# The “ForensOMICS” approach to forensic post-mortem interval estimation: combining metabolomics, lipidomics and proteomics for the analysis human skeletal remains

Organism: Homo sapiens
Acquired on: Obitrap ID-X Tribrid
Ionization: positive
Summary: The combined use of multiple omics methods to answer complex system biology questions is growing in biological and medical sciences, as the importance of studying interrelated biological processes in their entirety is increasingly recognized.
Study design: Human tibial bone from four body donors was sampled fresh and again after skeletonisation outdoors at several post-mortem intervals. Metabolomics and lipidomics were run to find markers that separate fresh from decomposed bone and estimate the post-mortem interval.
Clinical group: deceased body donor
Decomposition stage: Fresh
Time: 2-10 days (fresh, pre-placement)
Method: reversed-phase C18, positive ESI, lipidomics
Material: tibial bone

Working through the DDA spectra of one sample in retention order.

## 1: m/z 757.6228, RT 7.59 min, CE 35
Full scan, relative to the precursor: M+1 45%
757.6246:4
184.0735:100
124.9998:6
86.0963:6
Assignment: Lipid SM 38:2;O2 (C43H85N2O6P, [M+H]+); chains and positions are not fixed.
Fragment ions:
86.0963: C5H12N+
124.9998: C2H6O4P+
184.0735: C5H15NO4P+
757.6246: C43H86N2O6P+ (precursor)

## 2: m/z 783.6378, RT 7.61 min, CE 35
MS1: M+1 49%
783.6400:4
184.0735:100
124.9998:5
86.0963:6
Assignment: Likely formula C45H87N2O6P ([M+H]+, ion C45H88N2O6P+).
Fragment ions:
86.0963: C5H12N+
124.9998: C2H6O4P+
184.0735: C5H15NO4P+
783.6400: C45H88N2O6P+ (precursor)

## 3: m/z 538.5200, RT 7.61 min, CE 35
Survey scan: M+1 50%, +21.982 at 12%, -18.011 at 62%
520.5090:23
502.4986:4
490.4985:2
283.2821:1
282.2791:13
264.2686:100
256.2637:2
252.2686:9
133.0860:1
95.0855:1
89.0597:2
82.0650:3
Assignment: Fragments are those of a ceramide. Mass fits Cer 18:1;O2/16:0, C34H67NO3, as [M+H]+. Double-bond positions are not determined.
Fragment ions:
252.2686: C17H34N+
264.2686: C18H34N+
282.2791: C18H36NO+
502.4986: C34H64NO+ (2 H2O lost)
520.5090: C34H66NO2+ (H2O lost)

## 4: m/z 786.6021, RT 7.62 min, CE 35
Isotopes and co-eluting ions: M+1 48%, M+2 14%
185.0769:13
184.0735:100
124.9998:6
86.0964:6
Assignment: The ion is C44H85NO8P+. Class: Glycerophospholipids.
Fragment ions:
86.0964: C5H12N+
124.9998: C2H6O4P+
184.0735: C5H15NO4P+

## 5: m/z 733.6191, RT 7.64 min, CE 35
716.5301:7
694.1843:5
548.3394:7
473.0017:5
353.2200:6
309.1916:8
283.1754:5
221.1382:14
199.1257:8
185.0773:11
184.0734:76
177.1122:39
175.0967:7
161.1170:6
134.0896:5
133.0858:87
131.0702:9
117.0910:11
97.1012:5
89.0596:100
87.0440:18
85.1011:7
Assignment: [M+H]+ of SM 36:0;O2, C41H85N2O6P (rule-based lipid annotation).
Fragment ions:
85.1011: C6H13+
87.0440: C4H7O2+
97.1012: C7H13+
117.0910: C6H13O2+
131.0702: C6H11O3+
161.1170: C8H17O3+
184.0734: C5H15NO4P+
353.2200: C15H34N2O5P+

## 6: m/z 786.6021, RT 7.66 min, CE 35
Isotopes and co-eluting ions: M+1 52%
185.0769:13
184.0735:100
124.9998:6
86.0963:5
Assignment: The ion is C44H85NO8P+.
Fragment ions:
86.0963: C5H12N+
124.9998: C2H6O4P+
184.0735: C5H15NO4P+

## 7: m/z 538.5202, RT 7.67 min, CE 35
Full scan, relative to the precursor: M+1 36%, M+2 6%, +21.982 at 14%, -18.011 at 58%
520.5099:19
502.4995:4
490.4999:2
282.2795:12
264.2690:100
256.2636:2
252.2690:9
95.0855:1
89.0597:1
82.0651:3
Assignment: Lipid: Cer 18:1;O2/16:0 (C34H67NO3, [M+H]+).
Fragment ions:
252.2690: C17H34N+
264.2690: C18H34N+
282.2795: C18H36NO+
502.4995: C34H64NO+ (2 H2O lost)
520.5099: C34H66NO2+ (H2O lost)

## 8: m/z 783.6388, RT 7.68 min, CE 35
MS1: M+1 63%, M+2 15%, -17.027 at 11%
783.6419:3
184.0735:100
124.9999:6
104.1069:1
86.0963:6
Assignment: Likely formula C45H87N2O6P ([M+H]+, ion C45H88N2O6P+). Class: Sphingolipids.
Fragment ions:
86.0963: C5H12N+
124.9999: C2H6O4P+
184.0735: C5H15NO4P+
783.6419: C45H88N2O6P+ (precursor)

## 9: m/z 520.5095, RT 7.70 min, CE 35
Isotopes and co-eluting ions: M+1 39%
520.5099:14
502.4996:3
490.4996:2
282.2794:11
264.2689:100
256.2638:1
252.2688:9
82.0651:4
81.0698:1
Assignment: The ion is C34H66NO2+.
Fragment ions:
252.2688: C17H34N+
264.2689: C18H34N+
282.2794: C18H36NO+
520.5099: C34H66NO2+ (precursor)

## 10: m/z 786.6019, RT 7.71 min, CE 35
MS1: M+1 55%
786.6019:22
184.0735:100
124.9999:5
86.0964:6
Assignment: The ion is C44H85NO8P+.
Fragment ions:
86.0964: C5H12N+
124.9999: C2H6O4P+
184.0735: C5H15NO4P+
786.6019: C44H85NO8P+ (precursor)

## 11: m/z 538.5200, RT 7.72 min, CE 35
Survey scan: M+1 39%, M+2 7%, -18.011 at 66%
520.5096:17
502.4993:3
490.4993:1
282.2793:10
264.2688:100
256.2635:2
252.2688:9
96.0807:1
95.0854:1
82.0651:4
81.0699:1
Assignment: Lipid: Cer 18:1;O2/16:0 (C34H67NO3, [M+H]+). Double-bond positions are not determined.
Fragment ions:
82.0651: C5H8N+
252.2688: C17H34N+
264.2688: C18H34N+
282.2793: C18H36NO+
520.5096: C34H66NO2+ (H2O lost)

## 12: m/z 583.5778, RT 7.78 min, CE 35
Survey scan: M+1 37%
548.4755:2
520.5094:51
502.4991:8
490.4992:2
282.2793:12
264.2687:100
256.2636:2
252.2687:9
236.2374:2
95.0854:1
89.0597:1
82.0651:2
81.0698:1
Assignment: The ion is C36H75N2O3+.
Fragment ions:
252.2687: C17H34N+
264.2687: C18H34N+
282.2793: C18H36NO+
502.4991: C34H64NO+ (C2H11NO2 lost)
520.5094: C34H66NO2+ (C2H9NO lost)

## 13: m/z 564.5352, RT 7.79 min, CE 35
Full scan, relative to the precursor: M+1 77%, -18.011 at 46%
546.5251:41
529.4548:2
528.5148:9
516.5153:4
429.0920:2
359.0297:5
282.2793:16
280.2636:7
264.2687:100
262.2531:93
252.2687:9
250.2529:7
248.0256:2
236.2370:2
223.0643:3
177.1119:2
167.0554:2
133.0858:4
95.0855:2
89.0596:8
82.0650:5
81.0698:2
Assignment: Fragments are those of a ceramide. Mass fits Cer 36:2;O2, C36H69NO3, as [M+H]+.
Fragment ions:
82.0650: C5H8N+
250.2529: C17H32N+
252.2687: C17H34N+
262.2531: C18H32N+
264.2687: C18H34N+
280.2636: C18H34NO+
282.2793: C18H36NO+
516.5153: C35H66NO+ (CH4O2 lost)
528.5148: C36H66NO+ (2 H2O lost)
546.5251: C36H68NO2+ (H2O lost)

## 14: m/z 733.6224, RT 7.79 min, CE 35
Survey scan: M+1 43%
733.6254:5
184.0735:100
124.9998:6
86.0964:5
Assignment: Likely formula C41H85N2O6P ([M+H]+, ion C41H86N2O6P+). Class: Sphingolipids.
Fragment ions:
86.0964: C5H12N+
124.9998: C2H6O4P+
184.0735: C5H15NO4P+
733.6254: C41H86N2O6P+ (precursor)

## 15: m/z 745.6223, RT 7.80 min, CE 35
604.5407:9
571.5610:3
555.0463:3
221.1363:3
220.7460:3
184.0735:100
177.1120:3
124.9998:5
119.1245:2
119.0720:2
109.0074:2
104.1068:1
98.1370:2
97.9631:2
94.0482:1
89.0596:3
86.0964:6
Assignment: Fragments are those of a sphingomyelin. Mass fits SM 37:1;O2, C42H85N2O6P, as [M+H]+.
Fragment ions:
86.0964: C5H12N+
124.9998: C2H6O4P+
184.0735: C5H15NO4P+
604.5407: C35H75NO4P+

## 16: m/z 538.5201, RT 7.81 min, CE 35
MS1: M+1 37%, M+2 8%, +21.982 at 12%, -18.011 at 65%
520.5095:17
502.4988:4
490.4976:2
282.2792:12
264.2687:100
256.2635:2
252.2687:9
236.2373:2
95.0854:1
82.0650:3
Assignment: Cer 18:1;O2/16:0, C34H67NO3, [M+H]+; ceramide by its class-specific fragments.
Fragment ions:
252.2687: C17H34N+
264.2687: C18H34N+
282.2792: C18H36NO+
520.5095: C34H66NO2+ (H2O lost)

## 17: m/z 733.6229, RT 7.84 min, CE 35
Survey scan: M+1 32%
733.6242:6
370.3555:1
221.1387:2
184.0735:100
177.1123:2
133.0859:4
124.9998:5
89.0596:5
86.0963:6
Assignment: [M+H]+ of SM 36:0;O2, C41H85N2O6P (rule-based lipid annotation).
Fragment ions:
86.0963: C5H12N+
124.9998: C2H6O4P+
184.0735: C5H15NO4P+
733.6242: C41H86N2O6P+ (precursor)

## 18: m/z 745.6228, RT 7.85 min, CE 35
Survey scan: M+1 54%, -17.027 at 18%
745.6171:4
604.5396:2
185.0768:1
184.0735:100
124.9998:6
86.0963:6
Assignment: Lipid: SM 37:1;O2 (C42H85N2O6P, [M+H]+).
Fragment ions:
86.0963: C5H12N+
124.9998: C2H6O4P+
184.0735: C5H15NO4P+
745.6171: C42H86N2O6P+ (precursor)

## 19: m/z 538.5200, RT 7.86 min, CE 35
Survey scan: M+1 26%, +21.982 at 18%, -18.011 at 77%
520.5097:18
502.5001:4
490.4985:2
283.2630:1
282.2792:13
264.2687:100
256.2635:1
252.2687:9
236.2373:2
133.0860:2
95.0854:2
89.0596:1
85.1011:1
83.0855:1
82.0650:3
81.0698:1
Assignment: Head-group and chain ions give ceramide: Cer 18:1;O2/16:0, C34H67NO3, [M+H]+. Double-bond positions are not determined.
Fragment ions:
252.2687: C17H34N+
264.2687: C18H34N+
282.2792: C18H36NO+
520.5097: C34H66NO2+ (H2O lost)

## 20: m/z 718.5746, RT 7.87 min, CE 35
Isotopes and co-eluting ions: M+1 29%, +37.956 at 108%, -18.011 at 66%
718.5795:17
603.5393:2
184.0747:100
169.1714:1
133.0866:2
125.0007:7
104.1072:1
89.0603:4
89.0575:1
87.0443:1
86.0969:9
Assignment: ether phosphatidylcholine; PC O-32:1; C40H80NO7P; [M+H]+.
Fragment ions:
86.0969: C5H12N+
184.0747: C12H10NO+
718.5795: C40H81NO7P+ (precursor)

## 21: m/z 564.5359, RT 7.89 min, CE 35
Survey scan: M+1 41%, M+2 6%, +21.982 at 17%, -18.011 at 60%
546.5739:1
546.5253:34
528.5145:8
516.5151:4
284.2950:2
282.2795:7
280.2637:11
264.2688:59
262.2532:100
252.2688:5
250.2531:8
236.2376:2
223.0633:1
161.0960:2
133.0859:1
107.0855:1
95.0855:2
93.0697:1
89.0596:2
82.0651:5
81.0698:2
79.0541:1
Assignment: Fragments are those of a ceramide. Mass fits Cer 36:2;O2, C36H69NO3, as [M+H]+.
Fragment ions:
82.0651: C5H8N+
250.2531: C17H32N+
252.2688: C17H34N+
262.2532: C18H32N+
264.2688: C18H34N+
280.2637: C18H34NO+
282.2795: C18H36NO+
516.5151: C35H66NO+ (CH4O2 lost)
528.5145: C36H66NO+ (2 H2O lost)
546.5253: C36H68NO2+ (H2O lost)

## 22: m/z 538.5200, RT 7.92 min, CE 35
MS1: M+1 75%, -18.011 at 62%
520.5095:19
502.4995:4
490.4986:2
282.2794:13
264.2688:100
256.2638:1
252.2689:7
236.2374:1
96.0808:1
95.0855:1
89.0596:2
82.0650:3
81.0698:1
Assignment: Head-group and chain ions give ceramide: Cer 18:1;O2/16:0, C34H67NO3, [M+H]+.
Fragment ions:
252.2689: C17H34N+
264.2688: C18H34N+
282.2794: C18H36NO+
520.5095: C34H66NO2+ (H2O lost)

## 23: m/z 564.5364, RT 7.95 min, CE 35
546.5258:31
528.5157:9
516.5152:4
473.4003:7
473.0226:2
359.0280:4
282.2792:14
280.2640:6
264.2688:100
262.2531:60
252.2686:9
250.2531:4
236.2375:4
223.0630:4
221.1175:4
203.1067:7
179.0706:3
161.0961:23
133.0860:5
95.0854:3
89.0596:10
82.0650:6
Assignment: Lipid: Cer 36:2;O2 (C36H69NO3, [M+H]+). Sum composition; the individual chains are not resolved.
Fragment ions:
82.0650: C5H8N+
161.0961: C11H13O+
236.2375: C16H30N+
250.2531: C17H32N+
252.2686: C17H34N+
262.2531: C18H32N+
264.2688: C18H34N+
280.2640: C18H34NO+
282.2792: C18H36NO+
528.5157: C36H66NO+ (2 H2O lost)
546.5258: C36H68NO2+ (H2O lost)

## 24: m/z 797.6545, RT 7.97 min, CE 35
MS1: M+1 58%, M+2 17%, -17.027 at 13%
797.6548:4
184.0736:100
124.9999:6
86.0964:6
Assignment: Lipid SM 41:3;O2 (C46H89N2O6P, [M+H]+); chains and positions are not fixed.
Fragment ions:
86.0964: C5H12N+
124.9999: C2H6O4P+
184.0736: C5H15NO4P+
797.6548: C46H90N2O6P+ (precursor)

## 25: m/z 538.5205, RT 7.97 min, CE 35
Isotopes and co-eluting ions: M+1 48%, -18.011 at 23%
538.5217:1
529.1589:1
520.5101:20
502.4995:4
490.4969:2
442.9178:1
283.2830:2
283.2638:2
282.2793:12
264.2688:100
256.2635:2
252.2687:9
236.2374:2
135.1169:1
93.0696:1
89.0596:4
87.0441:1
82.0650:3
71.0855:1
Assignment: Cer 18:1;O2/16:0, C34H67NO3, [M+H]+; ceramide by its class-specific fragments. Double-bond positions are not determined.
Fragment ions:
252.2687: C17H34N+
264.2688: C18H34N+
282.2793: C18H36NO+
502.4995: C34H64NO+ (2 H2O lost)
520.5101: C34H66NO2+ (H2O lost)
538.5217: C34H68NO3+ (precursor)
